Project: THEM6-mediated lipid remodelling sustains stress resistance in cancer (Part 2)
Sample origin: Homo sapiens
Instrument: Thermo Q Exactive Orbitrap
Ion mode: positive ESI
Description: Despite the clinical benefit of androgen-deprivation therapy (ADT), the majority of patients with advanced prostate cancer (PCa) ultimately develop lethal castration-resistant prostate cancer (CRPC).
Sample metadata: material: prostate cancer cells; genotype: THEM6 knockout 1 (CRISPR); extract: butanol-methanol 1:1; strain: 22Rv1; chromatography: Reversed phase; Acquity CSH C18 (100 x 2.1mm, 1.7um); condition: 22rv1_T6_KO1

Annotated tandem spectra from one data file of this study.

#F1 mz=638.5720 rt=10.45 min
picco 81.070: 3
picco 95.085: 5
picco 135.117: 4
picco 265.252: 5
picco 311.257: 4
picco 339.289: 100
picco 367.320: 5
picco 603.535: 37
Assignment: Peaks explained: 603.535 C39H71O4+, 339.289 C21H39O3+, 265.252 C18H33O+. diacylglycerol; DG 18:1_18:1; C39H72O5; [M+NH4]+.

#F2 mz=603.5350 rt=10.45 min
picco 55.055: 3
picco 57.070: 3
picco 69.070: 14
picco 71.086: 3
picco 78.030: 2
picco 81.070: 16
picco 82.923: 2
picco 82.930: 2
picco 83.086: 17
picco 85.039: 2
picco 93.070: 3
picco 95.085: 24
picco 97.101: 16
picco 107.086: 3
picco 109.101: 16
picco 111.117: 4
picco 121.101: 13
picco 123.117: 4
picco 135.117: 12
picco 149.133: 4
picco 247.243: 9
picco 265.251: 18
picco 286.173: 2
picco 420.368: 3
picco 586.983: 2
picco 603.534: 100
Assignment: Ion C39H71O4+, likely [M+H-H2O]+ of C39H72O5; structure open. Likely class: Glycerolipids. Confidence 0.99.

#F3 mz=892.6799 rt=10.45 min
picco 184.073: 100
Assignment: [M+H]+ of PC 44:5, C52H94NO8P (rule-based lipid annotation). Sum composition; the individual chains are not resolved.

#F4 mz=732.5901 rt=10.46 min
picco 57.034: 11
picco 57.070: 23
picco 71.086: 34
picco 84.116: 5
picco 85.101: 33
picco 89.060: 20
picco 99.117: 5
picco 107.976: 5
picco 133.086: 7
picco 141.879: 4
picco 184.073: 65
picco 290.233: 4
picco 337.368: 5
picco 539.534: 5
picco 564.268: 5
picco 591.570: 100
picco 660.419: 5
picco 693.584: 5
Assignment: The ion is C41H83NO7P+. Likely class: Glycerophospholipids. Confidence 0.97.

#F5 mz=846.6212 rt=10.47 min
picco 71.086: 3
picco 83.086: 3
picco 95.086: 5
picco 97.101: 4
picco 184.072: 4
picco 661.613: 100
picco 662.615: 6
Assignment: phosphatidylserine; PS 40:1; C46H88NO10P; [M+H]+. Sum composition; the individual chains are not resolved.

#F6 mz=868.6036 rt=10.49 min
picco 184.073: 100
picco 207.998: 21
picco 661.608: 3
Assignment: The ion is C46H88NNaO10P+. Likely class: Glycerophospholipids. Another ion of the same compound would help confirm this. Confidence 0.97.

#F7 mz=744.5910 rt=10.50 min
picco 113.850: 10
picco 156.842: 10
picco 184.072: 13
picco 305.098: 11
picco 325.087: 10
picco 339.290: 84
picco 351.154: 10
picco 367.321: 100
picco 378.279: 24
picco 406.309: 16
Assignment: Ion C42H83NO7P+, likely [M+H]+ of C42H82NO7P; structure open. Confidence 0.95.

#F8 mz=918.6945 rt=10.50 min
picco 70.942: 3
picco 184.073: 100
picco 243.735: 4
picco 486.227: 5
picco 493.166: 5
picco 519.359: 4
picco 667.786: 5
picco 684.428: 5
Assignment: Fragment formulas: 519.359 C31H52O4P+, 184.073 C5H15NO4P+. PC 46:6, C54H96NO8P, [M+H]+; phosphatidylcholine by its class-specific fragments. Only the total of carbons and double bonds is known.

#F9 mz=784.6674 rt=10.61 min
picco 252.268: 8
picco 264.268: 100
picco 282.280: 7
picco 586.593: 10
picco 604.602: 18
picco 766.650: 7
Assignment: Fragments: 604.602 C40H78NO2+, 264.268 C18H34N+. Head-group and chain ions give hexosylceramide: HexCer 18:1;O2/22:0, C46H89NO8, [M+H]+.

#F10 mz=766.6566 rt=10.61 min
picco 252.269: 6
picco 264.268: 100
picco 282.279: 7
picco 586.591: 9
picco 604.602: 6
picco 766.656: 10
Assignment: Ion C46H88NO7+, likely [M+H-H2O]+ of C46H89NO8; structure open. Confidence 0.98.

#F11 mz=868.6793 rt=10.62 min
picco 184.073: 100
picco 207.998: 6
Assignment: Ion C50H95NO8P+, likely [M+H]+ of C50H94NO8P; structure open. Likely class: Glycerophospholipids. Confidence 0.93.

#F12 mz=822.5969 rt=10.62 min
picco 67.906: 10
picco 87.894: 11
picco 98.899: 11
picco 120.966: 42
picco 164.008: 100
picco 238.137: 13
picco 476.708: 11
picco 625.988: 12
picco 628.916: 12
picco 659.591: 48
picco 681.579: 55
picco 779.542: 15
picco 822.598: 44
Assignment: Lipid PE 40:2 (C45H86NO8P, [M+Na]+); chains and positions are not fixed. Another ion of the same compound would help confirm this. Confidence 0.93.

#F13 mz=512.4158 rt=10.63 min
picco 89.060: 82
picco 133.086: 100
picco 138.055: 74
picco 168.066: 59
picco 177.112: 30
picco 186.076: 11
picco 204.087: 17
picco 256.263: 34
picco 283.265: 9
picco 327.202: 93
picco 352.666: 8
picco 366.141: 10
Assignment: The ion is C26H58NO8+. Likely class: Organooxygen compounds. Confidence 0.99.

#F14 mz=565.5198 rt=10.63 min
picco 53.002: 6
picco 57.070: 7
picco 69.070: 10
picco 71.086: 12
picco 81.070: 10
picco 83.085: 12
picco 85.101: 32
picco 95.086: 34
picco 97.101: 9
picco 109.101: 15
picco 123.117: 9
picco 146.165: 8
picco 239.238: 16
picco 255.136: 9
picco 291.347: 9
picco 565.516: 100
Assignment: The ion is C36H69O4+. Confidence 0.93.

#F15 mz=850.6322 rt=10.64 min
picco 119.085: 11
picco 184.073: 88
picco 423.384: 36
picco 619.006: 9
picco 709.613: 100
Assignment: Peaks explained: 423.384 C27H51O3+, 184.073 C5H15NO4P+, 119.085 C9H11+. The ion is C49H89NO8P+. Likely class: Glycerophospholipids. Confidence 1.00.

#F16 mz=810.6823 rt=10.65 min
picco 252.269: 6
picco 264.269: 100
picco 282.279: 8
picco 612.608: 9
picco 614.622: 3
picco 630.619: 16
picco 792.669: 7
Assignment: Peaks explained: 630.619 C42H80NO2+, 612.608 C42H78NO+, 282.279 C18H36NO+, 264.269 C18H34N+. Fragments are those of a hexosylceramide. Mass fits HexCer 18:1;O2/24:1, C48H91NO8, as [M+H]+.

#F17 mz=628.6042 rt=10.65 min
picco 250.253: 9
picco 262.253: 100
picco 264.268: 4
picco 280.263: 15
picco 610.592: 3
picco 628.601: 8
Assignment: Fragments: 280.263 C18H34NO+, 262.253 C18H32N+, 250.253 C17H32N+. The ion is C42H78NO2+. Confidence 1.00.

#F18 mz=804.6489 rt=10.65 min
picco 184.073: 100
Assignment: Fragments are those of a phosphatidylcholine. Mass fits PC 37:0, C45H90NO8P, as [M+H]+.
